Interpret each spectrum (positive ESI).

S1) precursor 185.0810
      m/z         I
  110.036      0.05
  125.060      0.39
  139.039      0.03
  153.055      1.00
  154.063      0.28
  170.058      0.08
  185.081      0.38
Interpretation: Neutral formula C9H12O4 ([M+H]+); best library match 3,4,5-Trimethoxyphenol, SMILES COc1cc(O)cc(OC)c1OC. Retention 1.6 min.
Peak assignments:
125.060 = C7H9O2+
139.039 = C7H7O3+
153.055 = C8H9O3+
154.063 = C8H10O3+•
185.081 = C9H13O4+ (precursor)

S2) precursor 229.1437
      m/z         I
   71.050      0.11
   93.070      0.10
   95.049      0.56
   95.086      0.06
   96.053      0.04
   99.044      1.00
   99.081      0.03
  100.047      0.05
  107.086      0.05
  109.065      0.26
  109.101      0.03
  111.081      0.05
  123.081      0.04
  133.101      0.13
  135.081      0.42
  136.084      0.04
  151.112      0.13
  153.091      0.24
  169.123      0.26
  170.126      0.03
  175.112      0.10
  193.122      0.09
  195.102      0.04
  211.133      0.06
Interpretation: Ion C12H21O4+, likely [M+H]+ of C12H20O4; structure open. Confidence 0.96. Retention 1.7 min.
Peak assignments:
71.050 = C4H7O+
93.070 = C7H9+
95.049 = C6H7O+
95.086 = C7H11+
99.044 = C5H7O2+
107.086 = C8H11+
109.065 = C7H9O+
111.081 = C7H11O+
133.101 = C10H13+
135.081 = C9H11O+
151.112 = C10H15O+
153.091 = C9H13O2+
169.123 = C10H17O2+
175.112 = C12H15O+
193.122 = C12H17O2+
211.133 = C12H19O3+

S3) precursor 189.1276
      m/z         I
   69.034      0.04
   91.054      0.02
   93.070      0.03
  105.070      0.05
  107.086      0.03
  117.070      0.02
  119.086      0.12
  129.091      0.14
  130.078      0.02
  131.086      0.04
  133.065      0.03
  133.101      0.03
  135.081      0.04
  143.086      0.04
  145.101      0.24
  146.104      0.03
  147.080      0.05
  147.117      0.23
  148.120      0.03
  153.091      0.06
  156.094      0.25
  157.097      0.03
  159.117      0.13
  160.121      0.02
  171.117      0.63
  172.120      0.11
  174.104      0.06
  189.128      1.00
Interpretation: Composition C13H17O+; not identified further. Confidence 1.00. Retention 1.7 min.
Peak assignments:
69.034 = C4H5O+
93.070 = C7H9+
105.070 = C8H9+
107.086 = C8H11+
119.086 = C9H11+
131.086 = C10H11+
133.065 = C9H9O+
133.101 = C10H13+
135.081 = C9H11O+
143.086 = C11H11+
145.101 = C11H13+
147.080 = C10H11O+
147.117 = C11H15+
156.094 = C12H12+•
159.117 = C12H15+
171.117 = C13H15+
189.128 = C13H17O+ (precursor)

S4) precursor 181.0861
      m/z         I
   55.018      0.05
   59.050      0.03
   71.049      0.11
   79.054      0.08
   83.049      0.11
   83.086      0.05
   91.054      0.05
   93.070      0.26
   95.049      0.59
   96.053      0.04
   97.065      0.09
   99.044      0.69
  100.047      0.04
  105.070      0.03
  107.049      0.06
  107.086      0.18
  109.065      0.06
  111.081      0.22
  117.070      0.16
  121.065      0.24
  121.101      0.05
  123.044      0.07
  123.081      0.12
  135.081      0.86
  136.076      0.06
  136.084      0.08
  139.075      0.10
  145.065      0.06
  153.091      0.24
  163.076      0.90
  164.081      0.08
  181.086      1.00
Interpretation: Composition C10H13O3+; not identified further. Confidence 1.00. Retention 1.7 min.
Peak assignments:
55.018 = C3H3O+
71.049 = C4H7O+
79.054 = C6H7+
83.049 = C5H7O+
83.086 = C6H11+
91.054 = C7H7+
93.070 = C7H9+
95.049 = C6H7O+
97.065 = C6H9O+
99.044 = C5H7O2+
107.049 = C7H7O+
107.086 = C8H11+
109.065 = C7H9O+
111.081 = C7H11O+
117.070 = C9H9+
121.065 = C8H9O+
123.044 = C7H7O2+
135.081 = C9H11O+
139.075 = C8H11O2+
145.065 = C10H9O+
153.091 = C9H13O2+
163.076 = C10H11O2+
181.086 = C10H13O3+ (precursor)

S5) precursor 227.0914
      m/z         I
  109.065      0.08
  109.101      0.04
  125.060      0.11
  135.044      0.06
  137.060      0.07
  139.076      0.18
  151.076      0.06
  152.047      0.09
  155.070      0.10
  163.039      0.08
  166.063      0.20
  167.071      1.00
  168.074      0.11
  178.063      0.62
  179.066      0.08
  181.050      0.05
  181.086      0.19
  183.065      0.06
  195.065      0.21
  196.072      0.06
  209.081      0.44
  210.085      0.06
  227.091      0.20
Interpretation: Composition C11H15O5+; not identified further. Confidence 1.00. Retention 1.6 min.
Peak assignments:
109.065 = C7H9O+
125.060 = C7H9O2+
135.044 = C8H7O2+
137.060 = C8H9O2+
139.076 = C8H11O2+
151.076 = C9H11O2+
155.070 = C8H11O3+
163.039 = C9H7O3+
166.063 = C9H10O3+•
167.071 = C9H11O3+
178.063 = C10H10O3+•
181.050 = C9H9O4+
181.086 = C10H13O3+
183.065 = C9H11O4+
195.065 = C10H11O4+
209.081 = C11H13O4+
227.091 = C11H15O5+ (precursor)

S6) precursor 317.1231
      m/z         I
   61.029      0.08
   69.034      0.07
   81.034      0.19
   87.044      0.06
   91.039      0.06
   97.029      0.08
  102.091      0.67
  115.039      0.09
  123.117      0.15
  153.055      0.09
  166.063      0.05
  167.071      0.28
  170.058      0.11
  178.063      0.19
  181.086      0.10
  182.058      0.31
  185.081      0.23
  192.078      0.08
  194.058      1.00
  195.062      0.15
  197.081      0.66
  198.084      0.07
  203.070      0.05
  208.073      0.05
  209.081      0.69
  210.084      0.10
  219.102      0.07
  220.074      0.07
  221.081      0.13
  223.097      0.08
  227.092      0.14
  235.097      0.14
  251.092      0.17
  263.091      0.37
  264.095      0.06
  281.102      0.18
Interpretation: Ion C14H21O8+, likely [M+H]+ of C14H20O8; structure open. Confidence 0.96. Retention 1.6 min.
Peak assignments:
61.029 = C2H5O2+
69.034 = C4H5O+
81.034 = C5H5O+
87.044 = C4H7O2+
91.039 = C3H7O3+
97.029 = C5H5O2+
115.039 = C5H7O3+
123.117 = C9H15+
153.055 = C8H9O3+
167.071 = C9H11O3+
170.058 = C8H10O4+•
178.063 = C10H10O3+•
181.086 = C10H13O3+
182.058 = C9H10O4+•
185.081 = C9H13O4+
194.058 = C10H10O4+•
197.081 = C10H13O4+
203.070 = C12H11O3+
209.081 = C11H13O4+
219.102 = C13H15O3+
221.081 = C12H13O4+
223.097 = C12H15O4+
227.092 = C11H15O5+
235.097 = C13H15O4+
251.092 = C13H15O5+
263.091 = C14H15O5+
281.102 = C14H17O6+

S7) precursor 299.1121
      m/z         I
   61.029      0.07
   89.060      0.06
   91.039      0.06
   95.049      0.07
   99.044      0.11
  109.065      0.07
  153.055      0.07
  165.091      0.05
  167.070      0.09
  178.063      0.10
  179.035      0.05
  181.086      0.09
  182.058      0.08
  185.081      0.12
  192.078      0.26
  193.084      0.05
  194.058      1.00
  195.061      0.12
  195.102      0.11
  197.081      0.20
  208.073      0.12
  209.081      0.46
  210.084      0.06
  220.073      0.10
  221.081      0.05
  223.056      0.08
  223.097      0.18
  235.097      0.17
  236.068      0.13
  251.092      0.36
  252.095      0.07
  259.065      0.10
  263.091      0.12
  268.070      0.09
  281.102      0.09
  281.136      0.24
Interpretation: Composition C14H19O7+; not identified further. Confidence 0.98. Retention 1.6 min.
Peak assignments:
61.029 = C2H5O2+
89.060 = C4H9O2+
91.039 = C3H7O3+
95.049 = C6H7O+
99.044 = C5H7O2+
109.065 = C7H9O+
153.055 = C8H9O3+
165.091 = C10H13O2+
167.070 = C9H11O3+
179.035 = C9H7O4+
181.086 = C10H13O3+
185.081 = C9H13O4+
192.078 = C11H12O3+•
194.058 = C10H10O4+•
195.102 = C11H15O3+
197.081 = C10H13O4+
208.073 = C11H12O4+•
209.081 = C11H13O4+
220.073 = C12H12O4+•
221.081 = C12H13O4+
223.097 = C12H15O4+
235.097 = C13H15O4+
236.068 = C12H12O5+•
251.092 = C13H15O5+
263.091 = C14H15O5+
281.102 = C14H17O6+

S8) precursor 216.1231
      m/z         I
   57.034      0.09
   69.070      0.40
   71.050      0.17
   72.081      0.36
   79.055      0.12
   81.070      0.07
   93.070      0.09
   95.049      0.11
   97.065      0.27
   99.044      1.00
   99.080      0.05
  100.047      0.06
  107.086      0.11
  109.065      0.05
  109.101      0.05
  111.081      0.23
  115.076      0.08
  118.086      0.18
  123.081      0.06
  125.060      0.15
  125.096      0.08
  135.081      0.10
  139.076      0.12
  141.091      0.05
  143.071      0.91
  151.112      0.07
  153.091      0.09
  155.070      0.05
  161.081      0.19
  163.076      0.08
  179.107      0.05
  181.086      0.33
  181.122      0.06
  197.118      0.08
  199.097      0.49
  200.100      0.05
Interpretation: Composition C10H18NO4+; not identified further. Confidence 1.00. Retention 1.6 min.
Peak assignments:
57.034 = C3H5O+
69.070 = C5H9+
71.050 = C4H7O+
79.055 = C6H7+
81.070 = C6H9+
93.070 = C7H9+
95.049 = C6H7O+
97.065 = C6H9O+
99.044 = C5H7O2+
99.080 = C6H11O+
107.086 = C8H11+
109.065 = C7H9O+
109.101 = C8H13+
111.081 = C7H11O+
115.076 = C6H11O2+
125.060 = C7H9O2+
125.096 = C8H13O+
135.081 = C9H11O+
139.076 = C8H11O2+
141.091 = C8H13O2+
143.071 = C7H11O3+
153.091 = C9H13O2+
155.070 = C8H11O3+
161.081 = C7H13O4+
163.076 = C10H11O2+
181.086 = C10H13O3+
199.097 = C10H15O4+

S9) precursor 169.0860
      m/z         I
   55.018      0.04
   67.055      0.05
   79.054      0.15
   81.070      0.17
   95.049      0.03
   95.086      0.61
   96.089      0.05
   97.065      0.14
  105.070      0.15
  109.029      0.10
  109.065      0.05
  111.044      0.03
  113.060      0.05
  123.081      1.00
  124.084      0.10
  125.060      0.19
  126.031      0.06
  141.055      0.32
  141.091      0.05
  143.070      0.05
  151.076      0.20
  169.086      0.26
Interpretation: Composition C9H13O3+; not identified further. Confidence 1.00. Retention 1.6 min.
Peak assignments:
67.055 = C5H7+
79.054 = C6H7+
81.070 = C6H9+
95.086 = C7H11+
97.065 = C6H9O+
105.070 = C8H9+
109.029 = C6H5O2+
109.065 = C7H9O+
113.060 = C6H9O2+
125.060 = C7H9O2+
141.055 = C7H9O3+
141.091 = C8H13O2+
143.070 = C7H11O3+
151.076 = C9H11O2+
169.086 = C9H13O3+ (precursor)

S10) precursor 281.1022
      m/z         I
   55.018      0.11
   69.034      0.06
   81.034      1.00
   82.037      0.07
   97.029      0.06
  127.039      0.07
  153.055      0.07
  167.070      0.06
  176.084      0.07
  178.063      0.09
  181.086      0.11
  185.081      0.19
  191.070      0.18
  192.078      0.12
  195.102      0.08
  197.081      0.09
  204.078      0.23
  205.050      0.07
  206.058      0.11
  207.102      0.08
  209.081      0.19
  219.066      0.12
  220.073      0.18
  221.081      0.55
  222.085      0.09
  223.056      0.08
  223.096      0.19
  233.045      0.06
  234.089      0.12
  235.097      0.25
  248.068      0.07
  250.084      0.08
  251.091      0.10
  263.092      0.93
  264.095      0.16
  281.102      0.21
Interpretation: Composition C14H17O6+; not identified further. Confidence 0.99. Retention 1.6 min.
Peak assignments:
55.018 = C3H3O+
69.034 = C4H5O+
81.034 = C5H5O+
97.029 = C5H5O2+
127.039 = C6H7O3+
153.055 = C8H9O3+
167.070 = C9H11O3+
181.086 = C10H13O3+
185.081 = C9H13O4+
191.070 = C11H11O3+
192.078 = C11H12O3+•
195.102 = C11H15O3+
197.081 = C10H13O4+
204.078 = C12H12O3+•
205.050 = C11H9O4+
206.058 = C11H10O4+•
207.102 = C12H15O3+
209.081 = C11H13O4+
219.066 = C12H11O4+
220.073 = C12H12O4+•
221.081 = C12H13O4+
223.096 = C12H15O4+
233.045 = C12H9O5+
234.089 = C13H14O4+•
235.097 = C13H15O4+
251.091 = C13H15O5+
263.092 = C14H15O5+
281.102 = C14H17O6+ (precursor)

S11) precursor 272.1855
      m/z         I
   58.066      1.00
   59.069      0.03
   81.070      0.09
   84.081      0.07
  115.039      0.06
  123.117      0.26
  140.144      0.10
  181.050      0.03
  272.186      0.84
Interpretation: Ion C14H26NO4+, likely [M+H]+ of C14H25NO4; structure open. Confidence 0.96. Retention 1.7 min.
Peak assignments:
58.066 = C3H8N+
81.070 = C6H9+
84.081 = C5H10N+
115.039 = C5H7O3+
123.117 = C9H15+
140.144 = C9H18N+
272.186 = C14H26NO4+ (precursor)
Ranked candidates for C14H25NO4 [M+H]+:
COC(=O)CCC(=O)OC1CC(C)(C)NC(C)(C)C1, p=0.25
CC1(C)CC(OC(=O)CCCC(=O)O)CC(C)(C)N1, p=0.23
CC(CC(=O)OC1CC(C)(C)NC(C)(C)C1)C(=O)O, p=0.04
something else, p=0.48

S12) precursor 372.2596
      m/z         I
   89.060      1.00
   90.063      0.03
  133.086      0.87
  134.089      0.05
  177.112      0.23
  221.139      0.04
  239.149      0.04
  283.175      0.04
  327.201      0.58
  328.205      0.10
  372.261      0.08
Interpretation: Ion C16H38NO8+, likely [M+NH4]+ of C16H34O8; structure open. Class: Organooxygen compounds. Confidence 0.94. Retention 1.7 min.
Peak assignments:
89.060 = C4H9O2+
133.086 = C6H13O3+
177.112 = C8H17O4+
239.149 = C10H23O6+
327.201 = C14H31O8+
372.261 = C16H38NO8+ (precursor)
Ranked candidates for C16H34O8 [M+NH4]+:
CCOCCOCCOCCOCCOCCOCCOCCO, p=0.20
something else, p=0.80

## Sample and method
Sample origin: Homo sapiens
MS platform: Q Exactive
Sample metadata: extract: ethanol-water (9:1); method: C18 reverse phase, positive ESI, Q Exactive; time: day 0; material: arm skin swab
